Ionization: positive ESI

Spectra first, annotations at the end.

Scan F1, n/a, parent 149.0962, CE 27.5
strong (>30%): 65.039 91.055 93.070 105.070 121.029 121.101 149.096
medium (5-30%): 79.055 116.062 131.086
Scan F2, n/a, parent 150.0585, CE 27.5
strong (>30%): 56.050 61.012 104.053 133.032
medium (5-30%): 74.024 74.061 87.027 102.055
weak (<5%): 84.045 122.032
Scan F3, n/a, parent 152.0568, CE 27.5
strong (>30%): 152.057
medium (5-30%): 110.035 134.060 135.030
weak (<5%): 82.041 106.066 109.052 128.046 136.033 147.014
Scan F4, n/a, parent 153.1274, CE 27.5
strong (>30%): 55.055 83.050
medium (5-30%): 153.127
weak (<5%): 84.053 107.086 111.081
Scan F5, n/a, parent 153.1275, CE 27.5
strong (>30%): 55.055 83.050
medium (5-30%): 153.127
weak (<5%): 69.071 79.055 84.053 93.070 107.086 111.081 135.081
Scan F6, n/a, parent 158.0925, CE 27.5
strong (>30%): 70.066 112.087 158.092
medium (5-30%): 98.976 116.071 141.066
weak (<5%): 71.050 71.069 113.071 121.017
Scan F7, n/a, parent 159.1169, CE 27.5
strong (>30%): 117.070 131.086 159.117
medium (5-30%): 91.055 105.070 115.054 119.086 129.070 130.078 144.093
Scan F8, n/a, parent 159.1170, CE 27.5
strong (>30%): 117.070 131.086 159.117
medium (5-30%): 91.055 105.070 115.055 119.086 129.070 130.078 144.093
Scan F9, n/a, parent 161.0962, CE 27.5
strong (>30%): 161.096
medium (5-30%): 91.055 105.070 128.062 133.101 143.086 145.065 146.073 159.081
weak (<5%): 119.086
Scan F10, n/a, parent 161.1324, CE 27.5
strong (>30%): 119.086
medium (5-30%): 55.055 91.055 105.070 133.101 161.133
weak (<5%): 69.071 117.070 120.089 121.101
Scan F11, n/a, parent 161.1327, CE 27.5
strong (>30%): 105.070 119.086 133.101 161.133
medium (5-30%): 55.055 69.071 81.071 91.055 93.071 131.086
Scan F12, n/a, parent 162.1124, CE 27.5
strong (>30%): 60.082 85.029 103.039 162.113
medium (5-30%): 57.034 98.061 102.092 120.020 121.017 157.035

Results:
F1 (149.0962): The ion is C10H13O+. Estimated probability 1.00.
F2 (150.0585): Best structure, with high confidence: Methionine, CSCCC(N)C(=O)O (C5H11NO2S, [M+H]+). Class: Carboxylic acids and derivatives.
Chance of each structure for C5H11NO2S [M+H]+: Methionine, CSCCC(N)C(=O)O: 0.93; not listed: 0.07
F3 (152.0568): The ion is C5H6N5O+. Class: Imidazopyrimidines.
F4 (153.1274): The ion is C10H17O+. Estimated probability 1.00.
F5 (153.1275): The ion is C10H17O+.
F6 (158.0925): C6H12N3O2+; most likely C6H11N3O2 as [M+H]+. No structure assigned. Class: Carboxylic acids and derivatives. Estimated probability 0.97.
Chance of each structure for C6H11N3O2 [M+H]+: 2-amino-5-(cyanoamino)pentanoic acid, N#CNCCCC(N)C(=O)O: 0.30; NC1=NCCCC(C(=O)O)N1: 0.23; 2-amino-2-(propyliminomethylimino)acetic acid, CCCN=CN=C(N)C(=O)O: 0.04; not listed: 0.43
F7 (159.1169): The ion is C12H15+. Estimated probability 1.00.
F8 (159.1170): The ion is C12H15+. Estimated probability 1.00.
F9 (161.0962): The ion is C11H13O+.
F10 (161.1324): The ion is C12H17+. Estimated probability 1.00.
F11 (161.1327): The ion is C12H17+. Estimated probability 0.99.
F12 (162.1124): The ion is C7H16NO3+. Estimated probability 1.00.
